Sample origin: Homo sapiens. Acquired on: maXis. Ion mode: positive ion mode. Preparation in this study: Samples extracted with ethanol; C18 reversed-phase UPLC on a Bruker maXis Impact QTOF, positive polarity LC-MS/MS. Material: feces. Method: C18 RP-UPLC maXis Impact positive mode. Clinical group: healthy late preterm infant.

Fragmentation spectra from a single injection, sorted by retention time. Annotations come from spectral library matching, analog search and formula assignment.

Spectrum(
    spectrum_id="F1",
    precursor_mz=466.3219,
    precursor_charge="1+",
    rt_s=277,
    ions=[(109.103, 10, "C8H13+"), (121.066, 11, "C8H9O+"), (145.104, 14), (147.119, 30, "C11H15+"), (158.083, 19, "C7H12NO3+"), (159.119, 36, "C12H15+"), (161.134, 31, "C12H17+"), (173.134, 15, "C13H17+"), (175.114, 14, "C12H15O+"), (175.151, 11), (177.130, 14, "C12H17O+"), (180.105, 11), (185.134, 17, "C14H17+"), (189.129, 12, "C13H17O+"), (199.150, 24, "C15H19+"), (209.135, 11, "C16H17+"), (213.166, 15, "C16H21+"), (227.142, 12, "C16H19O+"), (241.161, 12, "C17H21O+"), (261.112, 11), (285.126, 12), (293.226, 11), (304.123, 10), (309.258, 11, "C23H33+"), (319.246, 42), (337.257, 100), (338.259, 30), (355.268, 54, "C24H35O2+"), (356.270, 14), (406.179, 27), (407.186, 10), (412.290, 60, "C26H38NO3+"), (413.289, 13, "C23H41O6+"), (430.299, 48, "C26H40NO4+"), (431.303, 14), (451.179, 13)]
)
[M+H]+ of C26H43NO6: glycohyocholic acid, CC(CCC(=O)NCC(=O)O)C1CCC2C3C(O)C(O)C4CC(O)CCC4(C)C3CCC12C, or an isomer much like it. Class: Steroids and steroid derivatives. Confidence 0.91.
Structure candidates for C26H43NO6 [M+H]+, most likely first: glycohyocholic acid, CC(CCC(=O)NCC(=O)O)C1CCC2C3C(O)C(O)C4CC(O)CCC4(C)C3CCC12C (24%); CC(CCC(=O)NCC(=O)O)C1CCC2C3(O)CCC4CC(O)CCC4(C)C3CC(O)C12C (5%); CC(CCC(=O)NCC(=O)O)C1CCC2C3CC(O)C4(O)CC(O)CCC4(C)C3CCC12C (4%); not listed (67%)

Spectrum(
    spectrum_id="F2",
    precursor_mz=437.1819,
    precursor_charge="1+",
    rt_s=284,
    ions=[(81.072, 5, "C6H9+"), (91.053, 4), (105.036, 5, "C7H5O+"), (117.070, 25, "C9H9+"), (119.086, 6, "C9H11+"), (121.066, 4, "C8H9O+"), (121.103, 4, "C9H13+"), (129.071, 4, "C10H9+"), (131.088, 17, "C10H11+"), (133.102, 15, "C10H13+"), (135.082, 6, "C9H11O+"), (135.115, 5), (147.118, 5, "C11H15+"), (149.059, 6), (157.103, 13, "C12H13+"), (163.110, 4, "C9H16NaO+"), (175.113, 30, "C12H15O+"), (193.124, 6, "C12H17O2+"), (235.135, 4, "C14H19O3+"), (257.116, 14, "C14H18NaO3+"), (291.197, 4), (299.139, 4), (317.139, 23), (318.139, 4), (377.161, 84), (378.166, 18), (387.210, 4), (401.208, 4), (401.310, 4), (402.304, 4), (417.234, 4), (417.265, 9), (435.176, 4), (435.242, 63), (435.275, 82), (437.183, 100, "precursor")]
)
C20H30NaO9+; most likely C20H30O9 as [M+Na]+. No structure assigned. Confidence 0.97.

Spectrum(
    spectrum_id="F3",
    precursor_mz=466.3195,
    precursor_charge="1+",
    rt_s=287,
    ions=[(76.041, 4), (107.087, 5, "C8H11+"), (133.102, 6, "C10H13+"), (145.102, 8, "C11H13+"), (147.118, 7, "C11H15+"), (157.103, 6, "C12H13+"), (158.082, 23, "C7H12NO3+"), (159.118, 10, "C12H15+"), (161.134, 6, "C12H17+"), (171.117, 5, "C13H15+"), (173.133, 4, "C13H17+"), (183.118, 6, "C14H15+"), (185.134, 7, "C14H17+"), (199.150, 15, "C15H19+"), (201.164, 5, "C15H21+"), (209.134, 22, "C16H17+"), (211.149, 11, "C16H19+"), (213.165, 20, "C16H21+"), (223.150, 5, "C17H19+"), (225.165, 8, "C17H21+"), (227.144, 26, "C16H19O+"), (227.180, 13, "C17H23+"), (228.148, 6), (229.160, 6, "C16H21O+"), (241.160, 5, "C17H21O+"), (241.196, 8, "C18H25+"), (243.176, 5, "C17H23O+"), (293.229, 5), (295.244, 6), (319.244, 34, "C24H31+"), (320.247, 9), (337.254, 79, "C24H33O+"), (338.259, 21), (412.288, 100, "C26H38NO3+"), (413.291, 30), (430.298, 10)]
)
Formula C26H43NO6, ion [M+H]+. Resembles glycocholic acid (C12(C)C(O)CC3C(C(O)CC4CC(O)CCC43C)C1CCC2C(C)CCC(=O)NCC(=O)O) but not peak for peak; possibly an isomer. The spectrum does not separate it from glycohyocholic acid (CC(CCC(=O)NCC(=O)O)C1CCC2C3C(O)C(O)C4CC(O)CCC4(C)C3CCC12C). (Lipids and lipid-like molecules / Steroids and steroid derivatives)
